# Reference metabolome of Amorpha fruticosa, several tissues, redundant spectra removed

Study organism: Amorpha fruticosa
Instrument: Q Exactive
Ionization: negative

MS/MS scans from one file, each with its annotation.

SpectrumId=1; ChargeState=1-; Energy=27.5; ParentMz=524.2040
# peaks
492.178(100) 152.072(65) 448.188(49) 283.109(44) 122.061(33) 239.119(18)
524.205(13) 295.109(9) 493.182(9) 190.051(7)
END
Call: C27H30N3O8-; most likely C27H31N3O8 as [M-H]-. No structure assigned. Likely class: Tetrapyrroles and derivatives. Estimated probability 0.97.
Annotated peaks: 122.061 C7H8NO-; 152.072 C8H10NO2-; 190.051 C10H8NO3-; 239.119 C15H15N2O-; 283.109 C16H15N2O3-; 295.109 C17H15N2O3-; 448.188 C25H26N3O5-; 492.178 C26H26N3O7-; 524.205 precursor

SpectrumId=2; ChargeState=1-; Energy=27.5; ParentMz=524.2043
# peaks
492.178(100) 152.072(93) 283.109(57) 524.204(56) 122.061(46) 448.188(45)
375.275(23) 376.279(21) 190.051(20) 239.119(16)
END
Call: C27H30N3O8-; most likely C27H31N3O8 as [M-H]-. No structure assigned. Likely class: Tetrapyrroles and derivatives. Estimated probability 0.96.
Annotated peaks: 122.061 C7H8NO-; 152.072 C8H10NO2-; 190.051 C10H8NO3-; 239.119 C15H15N2O-; 283.109 C16H15N2O3-; 448.188 C25H26N3O5-; 492.178 C26H26N3O7-; 524.204 precursor

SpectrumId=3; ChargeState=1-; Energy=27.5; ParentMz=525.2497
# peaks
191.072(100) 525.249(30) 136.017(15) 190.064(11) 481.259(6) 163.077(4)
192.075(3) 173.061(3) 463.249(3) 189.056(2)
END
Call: C30H37O8-; most likely C30H38O8 as [M-H]-. No structure assigned. Estimated probability 0.87.
Annotated peaks: 136.017 C7H4O3-•; 163.077 C10H11O2-; 190.064 C11H10O3-•; 191.072 C11H11O3-; 481.259 C29H37O6-; 525.249 precursor

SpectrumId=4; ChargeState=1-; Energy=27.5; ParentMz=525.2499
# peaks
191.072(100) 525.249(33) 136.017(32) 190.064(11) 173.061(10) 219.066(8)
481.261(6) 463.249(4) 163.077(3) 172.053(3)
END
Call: C30H37O8-; most likely C30H38O8 as [M-H]-. No structure assigned. Estimated probability 0.87.
Annotated peaks: 136.017 C7H4O3-•; 173.061 C11H9O2-; 190.064 C11H10O3-•; 191.072 C11H11O3-; 219.066 C12H11O4-; 463.249 C29H35O5-; 481.261 C29H37O6-; 525.249 precursor

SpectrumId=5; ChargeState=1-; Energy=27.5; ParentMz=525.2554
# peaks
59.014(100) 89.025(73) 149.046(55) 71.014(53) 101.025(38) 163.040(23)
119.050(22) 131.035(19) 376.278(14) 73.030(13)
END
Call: Ion formula C23H41O13-; adduct and structure open. Estimated probability 1.00.
Annotated peaks: 59.014 C2H3O2-; 71.014 C3H3O2-; 73.030 C3H5O2-; 89.025 C3H5O3-; 101.025 C4H5O3-; 119.050 C8H7O-; 131.035 C5H7O4-; 149.046 C5H9O5-; 163.040 C9H7O3-

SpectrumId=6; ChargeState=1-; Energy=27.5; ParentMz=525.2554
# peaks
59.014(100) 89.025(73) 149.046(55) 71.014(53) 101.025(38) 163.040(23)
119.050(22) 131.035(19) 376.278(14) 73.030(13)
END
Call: Ion formula C23H41O13-; adduct and structure open. Likely class: Fatty Acyls. Estimated probability 1.00.
Annotated peaks: 59.014 C2H3O2-; 71.014 C3H3O2-; 73.030 C3H5O2-; 89.025 C3H5O3-; 101.025 C4H5O3-; 119.050 C8H7O-; 131.035 C5H7O4-; 149.046 C5H9O5-; 163.040 C9H7O3-

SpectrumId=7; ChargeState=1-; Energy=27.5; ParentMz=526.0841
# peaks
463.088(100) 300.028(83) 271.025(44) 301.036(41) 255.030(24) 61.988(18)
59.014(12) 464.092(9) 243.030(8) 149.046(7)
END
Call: Formula only (level 4): ion C21H20NO15-; adduct uncertain.
Annotated peaks: 59.014 C2H3O2-; 149.046 C5H9O5-; 243.030 C13H7O5-; 300.028 C15H8O7-•; 301.036 C15H9O7-

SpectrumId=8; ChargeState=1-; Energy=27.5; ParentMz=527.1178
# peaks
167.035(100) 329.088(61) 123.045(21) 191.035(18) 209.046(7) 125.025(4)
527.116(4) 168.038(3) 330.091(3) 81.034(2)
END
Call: C20H28ClO14-; most likely C20H28O14 as [M+Cl]-. No structure assigned. Estimated probability 0.99.
Annotated peaks: 123.045 C7H7O2-; 167.035 C8H7O4-; 191.035 C10H7O4-; 209.046 C10H9O5-; 329.088 C14H17O9-; 527.116 precursor

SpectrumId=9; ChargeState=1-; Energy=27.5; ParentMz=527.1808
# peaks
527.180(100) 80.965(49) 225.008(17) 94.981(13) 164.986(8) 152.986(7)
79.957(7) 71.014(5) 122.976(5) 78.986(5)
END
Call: C21H35O13S-; most likely C21H36O13S as [M-H]-. No structure assigned. Estimated probability 0.97.
Annotated peaks: 71.014 C3H3O2-; 78.986 CH3O2S-; 80.965 HO3S-; 94.981 CH3O3S-; 122.976 C2H3O4S-; 152.986 C3H5O5S-; 164.986 C4H5O5S-; 225.008 C6H9O7S-; 527.180 precursor

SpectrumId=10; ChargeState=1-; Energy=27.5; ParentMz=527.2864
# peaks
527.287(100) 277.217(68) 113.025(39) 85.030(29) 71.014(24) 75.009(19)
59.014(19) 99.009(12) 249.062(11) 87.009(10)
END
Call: C27H43O10-; most likely C27H44O10 as [M-H]-. No structure assigned. Estimated probability 0.99.
Annotated peaks: 59.014 C2H3O2-; 71.014 C3H3O2-; 75.009 C2H3O3-; 85.030 C4H5O2-; 87.009 C3H3O3-; 99.009 C4H3O3-; 113.025 C5H5O3-; 249.062 C9H13O8-; 277.217 C18H29O2-; 527.287 precursor
Candidates for C27H44O10 [M-H]-, with the chance of each: 0.15 CCC=CCC=CCC=CCCCCCCCC(=O)OCC(O)COC1OC(C(=O)O)C(O)C(O)C1O (in silico); 0.03 CCC=CCC=CCC=CCCCCCCCC(=O)OCC(CO)OC1OC(C(=O)O)C(O)C(O)C1O (in silico); 0.82 none of these

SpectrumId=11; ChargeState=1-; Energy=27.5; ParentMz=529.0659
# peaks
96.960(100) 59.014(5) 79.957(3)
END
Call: Ion C21H21O14S-; neutral C21H22O14S, RDBE 11; structure open.
Annotated peaks: 59.014 C2H3O2-; 96.960 HO4S-

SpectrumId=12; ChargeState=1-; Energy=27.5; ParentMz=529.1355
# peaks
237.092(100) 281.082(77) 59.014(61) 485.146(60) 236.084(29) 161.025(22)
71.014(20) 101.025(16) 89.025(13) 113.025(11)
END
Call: C26H25O12-; most likely C26H26O12 as [M-H]-. No structure assigned. Estimated probability 0.78.
Annotated peaks: 59.014 C2H3O2-; 71.014 C3H3O2-; 89.025 C3H5O3-; 101.025 C4H5O3-; 113.025 C5H5O3-; 161.025 C9H5O3-; 236.084 C16H12O2-•; 237.092 C16H13O2-; 281.082 C17H13O4-; 485.146 C25H25O10-
